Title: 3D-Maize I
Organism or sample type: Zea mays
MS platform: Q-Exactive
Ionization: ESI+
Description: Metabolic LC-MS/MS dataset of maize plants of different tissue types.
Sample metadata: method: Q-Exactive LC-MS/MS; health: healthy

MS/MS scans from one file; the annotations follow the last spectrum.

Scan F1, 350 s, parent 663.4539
strong (>30%): 383.1406 [C22H24O4P+] 439.2032 [C26H32O4P+] 495.2657 496.2691 551.3282 607.3915 [C38H56O4P+ (C4H8 lost)]
medium (5-30%): 81.0713 95.0870 327.0781 [C18H16O4P+] 328.0819 384.1437 440.2059 552.3319 608.3935
weak (<5%): 109.1027 495.1992 497.2730 553.3417
Scan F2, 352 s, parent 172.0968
strong (>30%): 87.0446 [C4H7O2+ (C4H7NO lost)]
medium (5-30%): 88.0479 100.1125 [C6H14N+ (C2O3 lost)] 128.1435 172.0967 [precursor]
weak (<5%): 86.0606
Scan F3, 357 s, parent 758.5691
strong (>30%): 184.0734 [C5H15NO4P+]
medium (5-30%): 86.0970 [C5H12N+] 97.0765 125.0000 [C2H6O4P+] 185.0770
Scan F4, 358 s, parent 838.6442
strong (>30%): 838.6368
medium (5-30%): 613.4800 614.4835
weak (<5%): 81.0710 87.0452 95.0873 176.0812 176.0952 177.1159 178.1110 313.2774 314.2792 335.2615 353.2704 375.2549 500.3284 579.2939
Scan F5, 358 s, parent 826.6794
strong (>30%): 165.1135 [C7H17O4+] 262.2528 [C18H32N+]
medium (5-30%): 81.0713 94.0665 [C6H8N+] 119.0870 [C9H11+] 135.1186 163.1002 250.2525 263.2568 280.2681 628.6026 629.6085 646.6099
weak (<5%): 95.0871 124.0884 262.2274 630.6240 [C42H80NO2+] 647.6259
Scan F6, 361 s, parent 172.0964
strong (>30%): 87.0446 [C4H7O2+ (C4H7NO lost)]
medium (5-30%): 88.0479 100.1125 [C6H14N+ (C2O3 lost)] 128.1435 133.0635 172.0968 [precursor]
weak (<5%): 86.0606 92.0375
Scan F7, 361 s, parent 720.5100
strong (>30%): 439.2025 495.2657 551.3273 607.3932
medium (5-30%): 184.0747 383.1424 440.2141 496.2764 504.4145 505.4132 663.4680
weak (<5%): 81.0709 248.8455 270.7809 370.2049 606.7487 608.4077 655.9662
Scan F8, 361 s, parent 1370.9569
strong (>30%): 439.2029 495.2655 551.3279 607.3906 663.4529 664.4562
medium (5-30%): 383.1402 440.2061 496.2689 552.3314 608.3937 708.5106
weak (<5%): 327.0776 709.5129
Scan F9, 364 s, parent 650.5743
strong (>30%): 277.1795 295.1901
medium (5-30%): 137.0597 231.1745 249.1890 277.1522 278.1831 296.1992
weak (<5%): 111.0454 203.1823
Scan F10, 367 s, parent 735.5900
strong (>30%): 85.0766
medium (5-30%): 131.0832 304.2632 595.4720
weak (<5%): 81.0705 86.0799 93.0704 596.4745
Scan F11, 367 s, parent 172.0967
strong (>30%): 87.0446 [C4H7O2+ (C4H7NO lost)]
medium (5-30%): 100.1125 [C6H14N+ (C2O3 lost)] 128.1435 172.0968 [precursor]
weak (<5%): 86.0607 88.0479
Scan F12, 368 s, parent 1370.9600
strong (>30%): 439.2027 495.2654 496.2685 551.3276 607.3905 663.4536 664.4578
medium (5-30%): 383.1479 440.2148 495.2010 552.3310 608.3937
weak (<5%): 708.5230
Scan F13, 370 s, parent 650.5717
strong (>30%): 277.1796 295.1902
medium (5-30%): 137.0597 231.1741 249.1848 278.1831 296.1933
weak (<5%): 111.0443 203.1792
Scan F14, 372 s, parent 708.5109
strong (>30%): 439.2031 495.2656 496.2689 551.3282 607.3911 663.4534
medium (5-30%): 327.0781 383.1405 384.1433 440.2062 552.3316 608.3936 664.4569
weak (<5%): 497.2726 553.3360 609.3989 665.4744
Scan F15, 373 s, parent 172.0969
strong (>30%): 87.0446 [C4H7O2+ (C4H7NO lost)]
medium (5-30%): 88.0479 100.1125 [C6H14N+ (C2O3 lost)] 128.1435 172.0968 [precursor]
weak (<5%): 86.0606
Scan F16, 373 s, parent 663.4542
strong (>30%): 383.1405 [C22H24O4P+] 439.2032 [C26H32O4P+] 495.2657 [C30H40O4P+] 496.2693 551.3284 [C34H48O4P+] 607.3912 [C38H56O4P+ (C4H8 lost)]
medium (5-30%): 327.0780 [C18H16O4P+] 384.1445 440.2067 552.3323 608.3942
weak (<5%): 81.0713 328.0877 332.2721 439.1451 495.2000 497.2831 553.3437
Scan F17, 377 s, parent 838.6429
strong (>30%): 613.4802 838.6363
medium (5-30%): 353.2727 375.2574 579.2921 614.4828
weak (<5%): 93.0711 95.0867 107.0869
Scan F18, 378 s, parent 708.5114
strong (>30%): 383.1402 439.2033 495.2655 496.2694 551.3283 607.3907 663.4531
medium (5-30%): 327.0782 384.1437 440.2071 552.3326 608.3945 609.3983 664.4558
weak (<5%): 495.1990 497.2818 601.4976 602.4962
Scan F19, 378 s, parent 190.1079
strong (>30%): 87.0446 [C4H7O2+] 130.0864 [C6H12NO2+ (C2H4O2 lost)] 149.0821 [C6H13O4+ (C2H3N lost)]
medium (5-30%): 88.0488 101.0602 [C5H9O2+ (C3H7NO2 lost)] 107.0608 108.0562 110.0718 121.9664 124.0871 148.0867 167.0066 173.0823 [C8H13O4+ (NH3 lost)] 190.1079 [precursor]
weak (<5%): 109.0765 111.0795 122.0729 148.9962
Scan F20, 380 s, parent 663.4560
strong (>30%): 383.1411 [C22H24O4P+] 439.2031 [C26H32O4P+] 495.2655 496.2690 551.3287 [C34H48O4P+] 552.3325 607.3898
medium (5-30%): 87.0447 190.1073 317.2152 327.0782 [C18H16O4P+] 345.1675 384.1506 440.2070 497.2809 608.3927
weak (<5%): 130.0877 495.1983

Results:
F1 (663.4539): Tris(2,4-di-tert-butylphenyl)phosphate, C42H63O4P, [M+H]+, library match (level 2). SMILES CC(C)(C)c1ccc(OP(=O)(Oc2ccc(C(C)(C)C)cc2C(C)(C)C)Oc2ccc(C(C)(C)C)cc2C(C)(C)C)c(C(C)(C)C)c1. Belongs to Organic acids and derivatives / Organic phosphoric acids and derivatives.
F2 (172.0968): Ion formula C8H14NO3+; adduct and structure open. Estimated probability 0.99.
F3 (758.5691): Level 3: PC 34:2 | C42H80NO8P | [M+H]+.
F4 (838.6442): No annotation.
F5 (826.6794): Ion C48H92NO9+, likely [M+H]+ of C48H91NO9; structure open. Class: Sphingolipids. Estimated probability 0.96.
F6 (172.0964): Ion formula C8H14NO3+; adduct and structure open. Estimated probability 0.99.
F7 (720.5100): No confident match or formula.
F8 (1370.9569): Unknown.
F9 (650.5743): Not annotated.
F10 (735.5900): Unassigned.
F11 (172.0967): Ion formula C8H14NO3+; adduct and structure open.
F12 (1370.9600): Not annotated.
F13 (650.5717): No annotation.
F14 (708.5109): Unassigned.
F15 (172.0969): Ion formula C8H14NO3+; adduct and structure open. Estimated probability 0.99.
F16 (663.4542): Level 2: Tris(2,4-di-tert-butylphenyl)phosphate | C42H63O4P | [M+H]+ | CC(C)(C)c1ccc(OP(=O)(Oc2ccc(C(C)(C)C)cc2C(C)(C)C)Oc2ccc(C(C)(C)C)cc2C(C)(C)C)c(C(C)(C)C)c1. Belongs to Organic phosphoric acids and derivatives. Co-elutes with F14, which gives this ion as a fragment: possibly formed in the source.
F17 (838.6429): No annotation.
F18 (708.5114): Not annotated.
F19 (190.1079): Ion formula C8H16NO4+; adduct and structure open. Estimated probability 0.91.
F20 (663.4560): C42H63O4P, seen as [M+H]+. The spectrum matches Tris(2,4-di-tert-butylphenyl)phosphate, O(c1ccc(C(C)(C)C)cc1C(C)(C)C)P(=O)(Oc1ccc(C(C)(C)C)cc1C(C)(C)C)Oc1ccc(C(C)(C)C)cc1C(C)(C)C (MSI level 2). Class: Organic phosphoric acids and derivatives. Possibly an in-source product of F18.
